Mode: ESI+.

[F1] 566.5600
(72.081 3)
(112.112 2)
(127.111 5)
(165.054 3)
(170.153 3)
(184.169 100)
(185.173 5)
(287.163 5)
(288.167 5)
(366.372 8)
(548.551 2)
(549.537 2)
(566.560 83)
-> Ion C35H72N3O2+, likely [M+H]+ of C35H71N3O2; structure open. Likely class: Fatty Acyls. RT = 10.1 min.
Assigned peaks: 566.560 precursor | 366.372 C24H48NO+ | 184.169 C11H22NO+ | 127.111 C8H15O+
Ranked candidates for C35H71N3O2 [M+H]+: 0.14 CCCCCCCCCCCCCCCCCCCC(=O)NCCCCNCCCNC(=O)CCCCCCC (in silico) | 0.86 something else

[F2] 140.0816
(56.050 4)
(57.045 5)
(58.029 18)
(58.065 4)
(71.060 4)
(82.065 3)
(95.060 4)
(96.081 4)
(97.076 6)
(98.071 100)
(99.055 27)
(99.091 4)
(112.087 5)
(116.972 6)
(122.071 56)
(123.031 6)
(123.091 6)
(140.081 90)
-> Ion C6H10N3O+, likely [M+H]+ of C6H9N3O; structure open. RT = 10.4 min.
Assigned peaks: 140.081 precursor | 122.071 C6H8N3+ (loss of H2O) | 112.087 C5H10N3+ (loss of CO) | 99.055 C4H7N2O+ (loss of C2H3N) | 98.071 C4H8N3+ (loss of C2H2O) | 97.076 C5H9N2+ (loss of HNCO) | 58.065 C3H8N+ (loss of C3H2N2O) | 58.029 C2H4NO+ (loss of C4H6N2) | 57.045 C2H5N2+ (loss of C4H5NO) | 56.050 C3H6N+ (loss of C3H4N2O)

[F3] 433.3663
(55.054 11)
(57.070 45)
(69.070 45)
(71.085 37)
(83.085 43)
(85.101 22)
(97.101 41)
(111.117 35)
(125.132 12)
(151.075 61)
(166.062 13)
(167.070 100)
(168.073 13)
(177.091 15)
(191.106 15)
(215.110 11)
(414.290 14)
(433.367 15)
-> Ion C28H49O3+, likely [M+H]+ of C28H48O3; structure open. Likely class: Prenol lipids. RT = 10.3 min.
Assigned peaks: 433.367 precursor | 191.106 C12H15O2+ | 177.091 C11H13O2+ | 167.070 C9H11O3+ | 166.062 C9H10O3+• | 151.075 C9H11O2+ | 125.132 C9H17+ | 111.117 C8H15+ | 97.101 C7H13+ | 85.101 C6H13+ | 83.085 C6H11+ | 71.085 C5H11+ | 69.070 C5H9+ | 57.070 C4H9+ | 55.054 C4H7+

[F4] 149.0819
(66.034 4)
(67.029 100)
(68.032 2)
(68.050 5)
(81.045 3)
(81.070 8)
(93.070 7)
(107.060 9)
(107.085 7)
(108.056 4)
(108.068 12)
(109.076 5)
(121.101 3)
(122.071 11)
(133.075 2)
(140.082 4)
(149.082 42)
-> Ion formula C7H9N4+; adduct and structure open. RT = 10.5 min.
Assigned peaks: 149.082 precursor | 122.071 C6H8N3+ (loss of HCN) | 109.076 C6H9N2+ (loss of CN2) | 108.068 C6H8N2+• | 107.060 C6H7N2+ (loss of CH2N2) | 68.050 C4H6N+ (loss of C3H3N3) | 67.029 C3H3N2+ (loss of C4H6N2)

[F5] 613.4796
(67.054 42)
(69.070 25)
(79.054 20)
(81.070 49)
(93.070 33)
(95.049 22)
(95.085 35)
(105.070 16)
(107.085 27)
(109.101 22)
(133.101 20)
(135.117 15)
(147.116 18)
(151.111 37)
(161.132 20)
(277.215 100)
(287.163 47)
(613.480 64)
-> Tentative composition C39H65O5+. Another ion of the same compound would help confirm this. RT = 10.1 min.
Assigned peaks: 613.480 precursor | 287.163 C18H23O3+ | 277.215 C18H29O2+ | 161.132 C12H17+ | 151.111 C10H15O+ | 135.117 C10H15+ | 109.101 C8H13+ | 107.085 C8H11+ | 105.070 C8H9+ | 95.085 C7H11+ | 95.049 C6H7O+ | 93.070 C7H9+ | 81.070 C6H9+ | 79.054 C6H7+ | 69.070 C5H9+ | 67.054 C5H7+

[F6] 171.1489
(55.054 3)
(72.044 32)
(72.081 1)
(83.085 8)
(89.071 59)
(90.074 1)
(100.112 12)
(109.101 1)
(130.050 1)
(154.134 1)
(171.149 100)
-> Ion C9H19N2O+, likely [M+H]+ of C9H18N2O; structure open. RT = 10.4 min.
Assigned peaks: 171.149 precursor | 100.112 C6H14N+ (loss of C3H5NO) | 89.071 C3H9N2O+ (loss of C6H10) | 83.085 C6H11+ (loss of C3H8N2O) | 72.044 C3H6NO+ (loss of C6H13N) | 55.054 C4H7+
Ranked candidates for C9H18N2O [M+H]+: 0.27 3-Cyclohexyl-1,1-dimethylurea, CN(C)C(=O)NC1CCCCC1 | 0.73 something else

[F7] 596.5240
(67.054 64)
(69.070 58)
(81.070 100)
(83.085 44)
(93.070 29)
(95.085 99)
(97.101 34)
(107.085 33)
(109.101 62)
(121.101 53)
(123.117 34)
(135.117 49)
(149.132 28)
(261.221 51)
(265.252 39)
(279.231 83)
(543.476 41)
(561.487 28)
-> Ion formula C36H70NO5+; adduct and structure open. Likely class: Fatty Acyls. RT = 10.4 min.
Assigned peaks: 561.487 C36H65O4+ (loss of H2O + NH3) | 543.476 C36H63O3+ (loss of 2 H2O + NH3) | 279.231 C18H31O2+ | 265.252 C18H33O+ | 261.221 C18H29O+ | 149.132 C11H17+ | 135.117 C10H15+ | 123.117 C9H15+ | 109.101 C8H13+ | 107.085 C8H11+ | 97.101 C7H13+ | 95.085 C7H11+ | 93.070 C7H9+ | 83.085 C6H11+ | 81.070 C6H9+ | 69.070 C5H9+ | 67.054 C5H7+

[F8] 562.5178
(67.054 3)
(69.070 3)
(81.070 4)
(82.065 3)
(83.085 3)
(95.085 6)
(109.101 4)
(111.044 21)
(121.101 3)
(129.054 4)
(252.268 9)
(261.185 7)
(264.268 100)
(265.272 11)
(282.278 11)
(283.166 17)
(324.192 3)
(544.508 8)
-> Head-group and chain ions give ceramide: Cer 18:1;O2/18:2, C36H67NO3, [M+H]+. RT = 10.5 min.
Assigned peaks: 544.508 C36H66NO2+ (loss of H2O) | 282.278 C18H36NO+ | 264.268 C18H34N+ | 261.185 C17H25O2+ | 252.268 C17H34N+ | 129.054 C6H9O3+ | 111.044 C6H7O2+ | 95.085 C7H11+

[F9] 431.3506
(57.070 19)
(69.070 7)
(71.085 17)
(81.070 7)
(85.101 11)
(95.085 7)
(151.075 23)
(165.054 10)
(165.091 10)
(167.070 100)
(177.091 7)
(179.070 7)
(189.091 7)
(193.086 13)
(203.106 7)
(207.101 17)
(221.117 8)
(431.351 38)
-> Ion formula C28H47O3+; adduct and structure open. Likely class: Prenol lipids. RT = 10.1 min.
Assigned peaks: 431.351 precursor | 221.117 C13H17O3+ | 207.101 C12H15O3+ | 203.106 C13H15O2+ | 193.086 C11H13O3+ | 189.091 C12H13O2+ | 179.070 C10H11O3+ | 177.091 C11H13O2+ | 167.070 C9H11O3+ | 165.091 C10H13O2+ | 165.054 C9H9O3+ | 151.075 C9H11O2+ | 95.085 C7H11+ | 85.101 C6H13+ | 81.070 C6H9+ | 71.085 C5H11+ | 69.070 C5H9+ | 57.070 C4H9+

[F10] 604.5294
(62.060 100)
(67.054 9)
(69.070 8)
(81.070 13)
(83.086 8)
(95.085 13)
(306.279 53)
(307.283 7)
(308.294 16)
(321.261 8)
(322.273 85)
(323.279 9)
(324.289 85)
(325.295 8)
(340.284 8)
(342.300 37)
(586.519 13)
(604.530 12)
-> Tentative composition C38H70NO4+. RT = 10.3 min.
Assigned peaks: 604.530 precursor | 586.519 C38H68NO3+ (loss of H2O) | 342.300 C20H40NO3+ | 340.284 C20H38NO3+ | 324.289 C20H38NO2+ | 322.273 C20H36NO2+ | 308.294 C20H38NO+ | 306.279 C20H36NO+ | 95.085 C7H11+ | 83.086 C6H11+ | 81.070 C6H9+ | 69.070 C5H9+ | 67.054 C5H7+ | 62.060 C2H8NO+

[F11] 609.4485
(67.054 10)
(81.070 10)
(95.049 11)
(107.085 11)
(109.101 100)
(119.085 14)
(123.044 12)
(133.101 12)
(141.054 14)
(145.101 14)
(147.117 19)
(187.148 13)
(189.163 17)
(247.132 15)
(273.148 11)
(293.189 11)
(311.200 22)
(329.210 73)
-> Ion formula C37H62NaO5+; adduct and structure open. Another ion of the same compound would help confirm this. RT = 10.2 min.
Assigned peaks: 329.210 C21H29O3+ | 311.200 C21H27O2+ | 293.189 C21H25O+ | 273.148 C17H21O3+ | 247.132 C15H19O3+ | 189.163 C14H21+ | 187.148 C14H19+ | 145.101 C11H13+ | 141.054 C7H9O3+ | 123.044 C7H7O2+ | 119.085 C9H11+ | 109.101 C8H13+ | 107.085 C8H11+ | 95.049 C6H7O+ | 81.070 C6H9+ | 67.054 C5H7+

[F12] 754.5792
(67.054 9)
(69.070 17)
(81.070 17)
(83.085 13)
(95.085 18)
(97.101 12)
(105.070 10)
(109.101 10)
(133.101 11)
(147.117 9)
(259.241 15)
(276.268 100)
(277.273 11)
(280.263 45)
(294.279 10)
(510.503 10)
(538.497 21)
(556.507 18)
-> Ion C43H80NO9+, likely [M+H]+ of C43H79NO9; structure open. RT = 10.0 min.
Assigned peaks: 556.507 C37H66NO2+ | 510.503 C36H64N+ | 294.279 C19H36NO+ | 280.263 C18H34NO+ | 276.268 C19H34N+ | 259.241 C19H31+ | 109.101 C8H13+ | 105.070 C8H9+ | 97.101 C7H13+ | 95.085 C7H11+ | 83.085 C6H11+ | 81.070 C6H9+ | 69.070 C5H9+ | 67.054 C5H7+

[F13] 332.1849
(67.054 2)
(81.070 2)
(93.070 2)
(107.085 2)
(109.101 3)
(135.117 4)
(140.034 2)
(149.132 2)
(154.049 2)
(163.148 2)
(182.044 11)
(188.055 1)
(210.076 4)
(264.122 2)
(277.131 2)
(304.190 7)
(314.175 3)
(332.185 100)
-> Ion formula C19H26NO4+; adduct and structure open. RT = 10.2 min.
Assigned peaks: 332.185 precursor | 314.175 C19H24NO3+ (loss of H2O) | 304.190 C18H26NO3+ (loss of CO) | 277.131 C15H19NO4+• | 264.122 C14H18NO4+ (loss of C5H8) | 210.076 C10H12NO4+ | 182.044 C8H8NO4+ | 163.148 C12H19+ | 154.049 C7H8NO3+ | 149.132 C11H17+ | 140.034 C6H6NO3+ | 135.117 C10H15+ | 109.101 C8H13+ | 107.085 C8H11+ | 93.070 C7H9+ | 81.070 C6H9+ | 67.054 C5H7+

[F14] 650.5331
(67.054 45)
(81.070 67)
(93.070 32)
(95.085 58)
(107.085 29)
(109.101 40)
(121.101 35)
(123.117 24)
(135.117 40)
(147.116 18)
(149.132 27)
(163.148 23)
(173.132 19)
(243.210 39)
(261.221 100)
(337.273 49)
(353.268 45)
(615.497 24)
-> Ion formula C39H72NO6+; adduct and structure open. Likely class: Glycerolipids. RT = 10.2 min.
Assigned peaks: 615.497 C39H67O5+ (loss of H2O + NH3) | 353.268 C21H37O4+ | 337.273 C21H37O3+ | 261.221 C18H29O+ | 243.210 C18H27+ | 173.132 C13H17+ | 163.148 C12H19+ | 149.132 C11H17+ | 135.117 C10H15+ | 123.117 C9H15+ | 109.101 C8H13+ | 107.085 C8H11+ | 95.085 C7H11+ | 93.070 C7H9+ | 81.070 C6H9+ | 67.054 C5H7+

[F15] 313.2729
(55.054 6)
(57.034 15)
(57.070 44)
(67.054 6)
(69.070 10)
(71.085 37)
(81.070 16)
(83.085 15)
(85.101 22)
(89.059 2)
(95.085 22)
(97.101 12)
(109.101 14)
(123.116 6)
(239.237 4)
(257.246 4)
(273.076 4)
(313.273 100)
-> Ion formula C19H37O3+; adduct and structure open. Likely class: Glycerolipids. RT = 10.1 min.
Assigned peaks: 313.273 precursor | 257.246 C16H33O2+ (loss of C3H4O) | 239.237 C16H31O+ (loss of C3H6O2) | 123.116 C9H15+ | 109.101 C8H13+ | 97.101 C7H13+ | 95.085 C7H11+ | 85.101 C6H13+ | 83.085 C6H11+ | 81.070 C6H9+ | 71.085 C5H11+ | 69.070 C5H9+ | 67.054 C5H7+ | 57.070 C4H9+ | 57.034 C3H5O+ | 55.054 C4H7+

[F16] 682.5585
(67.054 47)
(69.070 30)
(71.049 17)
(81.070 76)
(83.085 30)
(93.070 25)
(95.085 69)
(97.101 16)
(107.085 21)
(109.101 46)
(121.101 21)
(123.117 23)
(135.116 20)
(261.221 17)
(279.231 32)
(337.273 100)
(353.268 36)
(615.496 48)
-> Ion C40H76NO7+, likely [M+NH4]+ of C40H72O7; structure open. RT = 10.0 min.
Assigned peaks: 615.496 C39H67O5+ (loss of CH9NO2) | 353.268 C21H37O4+ | 337.273 C21H37O3+ | 279.231 C18H31O2+ | 261.221 C18H29O+ | 135.116 C10H15+ | 123.117 C9H15+ | 109.101 C8H13+ | 107.085 C8H11+ | 97.101 C7H13+ | 95.085 C7H11+ | 93.070 C7H9+ | 83.085 C6H11+ | 81.070 C6H9+ | 71.049 C4H7O+ | 69.070 C5H9+ | 67.054 C5H7+

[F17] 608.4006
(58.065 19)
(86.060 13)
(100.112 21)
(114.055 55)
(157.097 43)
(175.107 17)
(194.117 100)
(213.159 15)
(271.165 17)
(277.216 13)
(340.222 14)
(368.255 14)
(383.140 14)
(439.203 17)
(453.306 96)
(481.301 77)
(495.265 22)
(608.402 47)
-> Ion C31H54N5O7+, likely [M+H]+ of C31H53N5O7; structure open. Likely class: Peptidomimetics. RT = 10.5 min.
Assigned peaks: 608.402 precursor | 481.301 C24H41N4O6+ | 453.306 C23H41N4O5+ | 340.222 C17H30N3O4+ | 277.216 C18H29O2+ | 271.165 C13H23N2O4+ | 213.159 C11H21N2O2+ | 194.117 C11H16NO2+ | 175.107 C7H15N2O3+ | 157.097 C7H13N2O2+ | 114.055 C5H8NO2+ | 100.112 C6H14N+ | 86.060 C4H8NO+ | 58.065 C3H8N+
Ranked candidates for C31H53N5O7 [M+H]+: 0.07 CCC(C)C1NC(=O)C2CCCN2C(=O)C(C(C)CC)OC(=O)CCNC(=O)C(C)N(C)C(=O)C(C(C)CC)N(C)C1=O | 0.06 CCC(C)C1N=C(O)C2CCCN2C(=O)C(CC(C)C)OC(=O)CCN=C(O)C(C)N(C)C(=O)C(C(C)CC)N(C)C1=O | 0.87 something else

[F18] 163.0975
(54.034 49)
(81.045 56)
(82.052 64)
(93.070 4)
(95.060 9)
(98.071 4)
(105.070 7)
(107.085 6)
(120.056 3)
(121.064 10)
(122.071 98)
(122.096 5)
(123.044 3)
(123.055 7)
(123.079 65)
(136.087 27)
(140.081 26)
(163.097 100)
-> Ion formula C8H11N4+; adduct and structure open. RT = 10.3 min.
Assigned peaks: 163.097 precursor | 136.087 C7H10N3+ (loss of HCN) | 123.079 C6H9N3+• | 122.071 C6H8N3+ (loss of C2H3N) | 121.064 C6H7N3+• | 98.071 C4H8N3+ (loss of C4H3N) | 95.060 C5H7N2+ (loss of C3H4N2) | 81.045 C4H5N2+ (loss of C4H6N2) | 54.034 C3H4N+

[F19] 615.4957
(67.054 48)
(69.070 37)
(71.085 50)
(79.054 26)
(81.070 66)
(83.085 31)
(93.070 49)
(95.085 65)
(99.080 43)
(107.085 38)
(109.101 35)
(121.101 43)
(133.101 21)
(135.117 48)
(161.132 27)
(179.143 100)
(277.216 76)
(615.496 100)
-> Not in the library, but it fragments like DG 36:6 offset by +2.0157 = +H2. Likely C39H66O5, observed as [M+H]+. The scaffold is a hypothesis. RT = 10.3 min.
Assigned peaks: 615.496 precursor | 179.143 C12H19O+ | 161.132 C12H17+ | 135.117 C10H15+ | 109.101 C8H13+ | 107.085 C8H11+ | 99.080 C6H11O+ | 95.085 C7H11+ | 93.070 C7H9+ | 83.085 C6H11+ | 81.070 C6H9+ | 79.054 C6H7+ | 71.085 C5H11+ | 69.070 C5H9+ | 67.054 C5H7+

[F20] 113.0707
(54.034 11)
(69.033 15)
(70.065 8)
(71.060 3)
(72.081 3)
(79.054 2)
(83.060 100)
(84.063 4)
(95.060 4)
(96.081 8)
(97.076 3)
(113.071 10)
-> Ion formula C5H9N2O+; adduct and structure open. RT = 10.5 min.
Assigned peaks: 113.071 precursor | 95.060 C5H7N2+ (loss of H2O) | 83.060 C4H7N2+ (loss of CH2O) | 70.065 C4H8N+ (loss of HNCO) | 69.033 C4H5O+ (loss of CH4N2) | 54.034 C3H4N+ (loss of C2H5NO)

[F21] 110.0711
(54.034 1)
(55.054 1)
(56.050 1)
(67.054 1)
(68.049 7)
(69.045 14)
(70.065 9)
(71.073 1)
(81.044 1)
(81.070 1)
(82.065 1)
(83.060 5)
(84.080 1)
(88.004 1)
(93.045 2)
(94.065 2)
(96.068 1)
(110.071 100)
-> Ion formula C5H8N3+; adduct and structure open. RT = 10.2 min.
Assigned peaks: 110.071 precursor | 93.045 C5H5N2+ (loss of NH3) | 83.060 C4H7N2+ (loss of HCN) | 81.044 C4H5N2+ (loss of CH3N) | 70.065 C4H8N+ (loss of CN2) | 69.045 C3H5N2+ (loss of C2H3N) | 68.049 C4H6N+ (loss of CH2N2) | 56.050 C3H6N+ (loss of C2H2N2)

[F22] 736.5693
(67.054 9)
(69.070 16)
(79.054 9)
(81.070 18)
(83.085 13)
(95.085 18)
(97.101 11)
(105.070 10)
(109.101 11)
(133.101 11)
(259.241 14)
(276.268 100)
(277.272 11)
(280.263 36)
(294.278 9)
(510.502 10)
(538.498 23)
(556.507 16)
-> Ion C43H78NO8+, likely [M+H]+ of C43H77NO8; structure open. RT = 10.0 min.
Assigned peaks: 556.507 C37H66NO2+ | 538.498 C37H64NO+ | 510.502 C36H64N+ | 294.278 C19H36NO+ | 280.263 C18H34NO+ | 276.268 C19H34N+ | 259.241 C19H31+ | 109.101 C8H13+ | 105.070 C8H9+ | 97.101 C7H13+ | 95.085 C7H11+ | 83.085 C6H11+ | 81.070 C6H9+ | 79.054 C6H7+ | 69.070 C5H9+ | 67.054 C5H7+

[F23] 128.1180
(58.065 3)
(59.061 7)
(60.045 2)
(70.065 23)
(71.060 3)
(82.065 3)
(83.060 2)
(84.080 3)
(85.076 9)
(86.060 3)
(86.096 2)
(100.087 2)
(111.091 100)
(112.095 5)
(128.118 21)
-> Ion formula C6H14N3+; adduct and structure open. RT = 10.5 min.
Assigned peaks: 128.118 precursor | 111.091 C6H11N2+ (loss of NH3) | 85.076 C4H9N2+ (loss of C2H5N) | 70.065 C4H8N+ (loss of C2H6N2) | 59.061 C2H7N2+ (loss of C4H7N)
Ranked candidates for C6H13N3 [M+H]+: 0.10 2-(2-methyl-4,5-dihydroimidazol-1-yl)ethanamine, CC1=NCCN1CCN | 0.90 something else

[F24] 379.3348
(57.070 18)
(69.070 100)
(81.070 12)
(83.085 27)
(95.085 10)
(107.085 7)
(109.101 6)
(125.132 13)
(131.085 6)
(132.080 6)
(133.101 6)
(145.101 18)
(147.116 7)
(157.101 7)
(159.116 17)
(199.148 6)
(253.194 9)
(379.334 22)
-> Ion formula C28H43+; adduct and structure open. Likely class: Steroids and steroid derivatives. RT = 10.1 min.
Assigned peaks: 379.334 precursor | 253.194 C19H25+ | 199.148 C15H19+ | 159.116 C12H15+ | 157.101 C12H13+ | 145.101 C11H13+ | 131.085 C10H11+ | 125.132 C9H17+ | 109.101 C8H13+ | 107.085 C8H11+ | 95.085 C7H11+ | 83.085 C6H11+ | 81.070 C6H9+ | 69.070 C5H9+ | 57.070 C4H9+
Ranked candidates: 0.26 Ergosterol, CC(C)C(C)C=CC(C)C1CCC2C3=CC=C4CC(O)CCC4(C)C3CCC21C as [M+H-H2O]+ | 0.08 CC(C)C(C)C=CC(C)C1CCC2C3C(O)C=C4CC(O)CCC4(C)C3CCC12C as [M+H-2H2O]+ | 0.04 CC1=C(C=CC2=CCCC3(C)C2CCC3C(C)C=CC(C)C(C)C)CC(O)CC1 as [M+H-H2O]+ | 0.03 ergosta-7,22-diene-3beta,6beta-diol, CC(C)C(C)C=CC(C)C1CCC2C3=CC(O)C4CC(O)CCC4(C)C3CCC21C as [M+H-2H2O]+ | 0.59 something else

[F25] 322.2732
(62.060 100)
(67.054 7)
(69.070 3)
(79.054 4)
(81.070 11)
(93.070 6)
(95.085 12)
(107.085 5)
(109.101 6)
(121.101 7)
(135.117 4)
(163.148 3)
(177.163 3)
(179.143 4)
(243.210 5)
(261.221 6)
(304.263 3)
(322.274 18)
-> Ion formula C20H36NO2+; adduct and structure open. Likely class: Organonitrogen compounds. RT = 10.1 min.
Assigned peaks: 322.274 precursor | 261.221 C18H29O+ (loss of C2H7NO) | 243.210 C18H27+ (loss of C2H9NO2) | 179.143 C12H19O+ | 135.117 C10H15+ | 109.101 C8H13+ | 107.085 C8H11+ | 95.085 C7H11+ | 93.070 C7H9+ | 81.070 C6H9+ | 67.054 C5H7+ | 62.060 C2H8NO+

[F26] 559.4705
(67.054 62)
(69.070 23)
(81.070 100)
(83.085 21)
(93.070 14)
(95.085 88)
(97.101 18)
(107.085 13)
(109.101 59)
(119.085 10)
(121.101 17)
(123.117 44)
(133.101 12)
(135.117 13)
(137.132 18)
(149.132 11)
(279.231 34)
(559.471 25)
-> Tentative composition C36H63O4+. RT = 10.4 min.
Assigned peaks: 559.471 precursor | 279.231 C18H31O2+ | 149.132 C11H17+ | 137.132 C10H17+ | 135.117 C10H15+ | 123.117 C9H15+ | 119.085 C9H11+ | 109.101 C8H13+ | 107.085 C8H11+ | 97.101 C7H13+ | 95.085 C7H11+ | 93.070 C7H9+ | 83.085 C6H11+ | 81.070 C6H9+ | 69.070 C5H9+ | 67.054 C5H7+

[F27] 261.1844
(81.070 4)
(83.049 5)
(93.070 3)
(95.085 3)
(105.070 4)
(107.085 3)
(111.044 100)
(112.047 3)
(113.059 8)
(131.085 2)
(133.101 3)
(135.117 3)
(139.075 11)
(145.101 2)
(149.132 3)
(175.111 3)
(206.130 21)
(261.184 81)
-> Ion formula C17H25O2+; adduct and structure open. RT = 10.4 min.
Assigned peaks: 261.184 precursor | 206.130 C13H18O2+• | 139.075 C8H11O2+ | 113.059 C6H9O2+ | 111.044 C6H7O2+ | 83.049 C5H7O+

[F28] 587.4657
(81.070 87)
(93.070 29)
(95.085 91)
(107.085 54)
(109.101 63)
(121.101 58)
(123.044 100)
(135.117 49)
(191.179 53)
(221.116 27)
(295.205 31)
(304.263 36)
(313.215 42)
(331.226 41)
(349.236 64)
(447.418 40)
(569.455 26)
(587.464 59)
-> Ion formula C37H63O5+; adduct and structure open. Likely class: Prenol lipids. RT = 10.2 min.
Assigned peaks: 587.464 precursor | 569.455 C37H61O4+ (loss of H2O) | 447.418 C30H55O2+ | 349.236 C21H33O4+ | 331.226 C21H31O3+ | 313.215 C21H29O2+ | 295.205 C21H27O+ | 221.116 C13H17O3+ | 191.179 C14H23+ | 135.117 C10H15+ | 123.044 C7H7O2+ | 109.101 C8H13+ | 107.085 C8H11+ | 95.085 C7H11+ | 93.070 C7H9+ | 81.070 C6H9+

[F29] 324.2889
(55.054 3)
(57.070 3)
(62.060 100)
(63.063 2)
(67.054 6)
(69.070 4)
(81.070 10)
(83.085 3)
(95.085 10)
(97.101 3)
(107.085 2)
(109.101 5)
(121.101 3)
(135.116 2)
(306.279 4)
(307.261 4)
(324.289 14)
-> Ion formula C20H38NO2+; adduct and structure open. Likely class: Organonitrogen compounds. RT = 10.3 min.
Assigned peaks: 324.289 precursor | 109.101 C8H13+ | 95.085 C7H11+ | 81.070 C6H9+ | 69.070 C5H9+ | 67.054 C5H7+ | 62.060 C2H8NO+

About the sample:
Sample origin: Alternaria
MS platform: Q Exactive
Extract: ethyl acetate
Time: 3 weeks
Method: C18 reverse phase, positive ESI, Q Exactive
Material: fungal culture extract
Project: Chemical and Genetic Fungal Diversity
